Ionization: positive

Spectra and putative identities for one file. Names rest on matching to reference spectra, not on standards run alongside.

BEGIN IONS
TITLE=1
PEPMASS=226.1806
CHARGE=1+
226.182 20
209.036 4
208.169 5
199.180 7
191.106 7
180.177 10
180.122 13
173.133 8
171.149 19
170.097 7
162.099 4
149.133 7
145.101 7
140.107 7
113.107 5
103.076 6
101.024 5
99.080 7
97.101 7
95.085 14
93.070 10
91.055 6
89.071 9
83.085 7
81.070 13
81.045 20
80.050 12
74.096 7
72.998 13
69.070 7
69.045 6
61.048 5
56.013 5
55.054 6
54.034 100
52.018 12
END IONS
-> Composition C13H24NO2+; not identified further. (p = 0.95).
Peak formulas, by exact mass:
  52.018 C3H2N+
  54.034 C3H4N+
  55.054 C4H7+
  56.013 C2H2NO+
  69.070 C5H9+
  74.096 C4H12N+
  80.050 C5H6N+
  81.070 C6H9+
  83.085 C6H11+
  93.070 C7H9+
  95.085 C7H11+
  97.101 C7H13+
  99.080 C6H11O+
  103.076 C5H11O2+
  140.107 C8H14NO+
  145.101 C11H13+
  149.133 C11H17+
  173.133 C13H17+
  208.169 C13H22NO+
  226.182 C13H24NO2+ precursor

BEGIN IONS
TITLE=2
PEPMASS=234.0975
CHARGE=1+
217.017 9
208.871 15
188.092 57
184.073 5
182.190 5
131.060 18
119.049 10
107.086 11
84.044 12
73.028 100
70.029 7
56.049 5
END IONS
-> Best ion formula, uncertain: C9H16NO6+. (p = 0.83).
Peak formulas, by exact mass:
  56.049 C3H6N+
  70.029 C3H4NO+
  73.028 C3H5O2+
  84.044 C4H6NO+
  107.086 C8H11+
  119.049 C8H7O+
  188.092 C8H14NO4+

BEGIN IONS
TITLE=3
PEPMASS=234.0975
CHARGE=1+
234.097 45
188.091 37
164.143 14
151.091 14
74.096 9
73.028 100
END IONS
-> Composition C9H16NO6+; not identified further. (p = 0.96).
Peak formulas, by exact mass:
  73.028 C3H5O2+
  74.096 C4H12N+
  188.091 C8H14NO4+
  234.097 C9H16NO6+ precursor

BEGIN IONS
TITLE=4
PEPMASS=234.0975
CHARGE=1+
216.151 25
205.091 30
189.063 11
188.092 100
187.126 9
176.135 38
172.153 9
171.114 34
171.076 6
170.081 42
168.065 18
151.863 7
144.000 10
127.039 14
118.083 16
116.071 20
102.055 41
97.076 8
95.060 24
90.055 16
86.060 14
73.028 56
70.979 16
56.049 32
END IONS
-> Composition C9H16NO6+; not identified further. Class: Carboxylic acids and derivatives. (p = 0.98).
Peak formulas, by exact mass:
  56.049 C3H6N+
  73.028 C3H5O2+
  86.060 C4H8NO+
  90.055 C3H8NO2+
  102.055 C4H8NO2+
  116.071 C5H10NO2+
  127.039 C6H7O3+
  168.065 C8H10NO3+
  170.081 C8H12NO3+
  188.092 C8H14NO4+

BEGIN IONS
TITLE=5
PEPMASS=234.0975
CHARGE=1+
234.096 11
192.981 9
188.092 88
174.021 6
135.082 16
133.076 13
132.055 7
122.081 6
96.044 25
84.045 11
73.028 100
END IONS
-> Composition C9H16NO6+; not identified further. (p = 0.98).
Peak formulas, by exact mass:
  73.028 C3H5O2+
  84.045 C4H6NO+
  96.044 C5H6NO+
  122.081 C4H12NO3+
  188.092 C8H14NO4+
  234.096 C9H16NO6+ precursor

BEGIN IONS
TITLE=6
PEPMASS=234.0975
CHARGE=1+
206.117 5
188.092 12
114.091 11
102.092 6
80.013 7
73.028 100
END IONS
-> Composition C9H16NO6+; not identified further. (p = 0.96).
Structure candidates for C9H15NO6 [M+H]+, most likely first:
  COC(=O)C(O)CC(CC1OCCO1)=NO (0.12)
  none of these (0.88)
Peak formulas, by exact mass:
  73.028 C3H5O2+
  80.013 C4H2NO+
  114.091 C6H12NO+
  188.092 C8H14NO4+

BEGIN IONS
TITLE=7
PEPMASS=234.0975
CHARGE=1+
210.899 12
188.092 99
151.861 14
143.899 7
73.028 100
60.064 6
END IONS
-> Composition C9H16NO6+; not identified further. (p = 0.98).
Peak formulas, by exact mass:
  73.028 C3H5O2+
  188.092 C8H14NO4+

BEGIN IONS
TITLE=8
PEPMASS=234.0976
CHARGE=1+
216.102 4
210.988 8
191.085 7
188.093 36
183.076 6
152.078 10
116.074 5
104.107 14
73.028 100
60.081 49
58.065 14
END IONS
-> Composition C9H16NO6+; not identified further. (p = 0.97).
Peak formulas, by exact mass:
  58.065 C3H8N+
  60.081 C3H10N+
  73.028 C3H5O2+
  104.107 C5H14NO+
  188.093 C8H14NO4+

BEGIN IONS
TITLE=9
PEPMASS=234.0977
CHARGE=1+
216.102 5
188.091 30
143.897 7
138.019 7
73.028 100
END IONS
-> Composition C9H16NO6+; not identified further. (p = 0.97).
Peak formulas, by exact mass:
  73.028 C3H5O2+
  138.019 C6H4NO3+
  188.091 C8H14NO4+

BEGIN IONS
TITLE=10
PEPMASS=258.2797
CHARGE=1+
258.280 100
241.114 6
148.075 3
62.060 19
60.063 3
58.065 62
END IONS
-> Composition C16H36NO+; not identified further. (p = 0.99).
Peak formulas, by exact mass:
  58.065 C3H8N+
  62.060 C2H8NO+
  258.280 C16H36NO+ precursor

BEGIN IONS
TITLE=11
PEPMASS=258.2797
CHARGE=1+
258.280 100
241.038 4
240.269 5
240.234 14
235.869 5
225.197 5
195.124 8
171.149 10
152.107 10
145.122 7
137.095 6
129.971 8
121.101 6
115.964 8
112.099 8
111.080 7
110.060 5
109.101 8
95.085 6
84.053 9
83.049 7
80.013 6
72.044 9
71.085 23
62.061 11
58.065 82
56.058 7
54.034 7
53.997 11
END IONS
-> Composition C16H36NO+; not identified further. (p = 0.98).
Peak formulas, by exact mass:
  58.065 C3H8N+
  62.061 C2H8NO+
  71.085 C5H11+
  95.085 C7H11+
  109.101 C8H13+
  240.269 C16H34N+
  258.280 C16H36NO+ precursor

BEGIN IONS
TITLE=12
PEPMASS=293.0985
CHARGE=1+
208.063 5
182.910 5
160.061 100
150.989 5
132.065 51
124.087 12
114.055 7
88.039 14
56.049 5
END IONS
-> Putatively EDTA (C10H16N2O8, [M+H]+): O=C(O)CN(CCN(CC(=O)O)CC(=O)O)CC(=O)O.
Peak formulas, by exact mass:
  88.039 C3H6NO2+
  114.055 C5H8NO2+
  132.065 C5H10NO3+
  160.061 C6H10NO4+
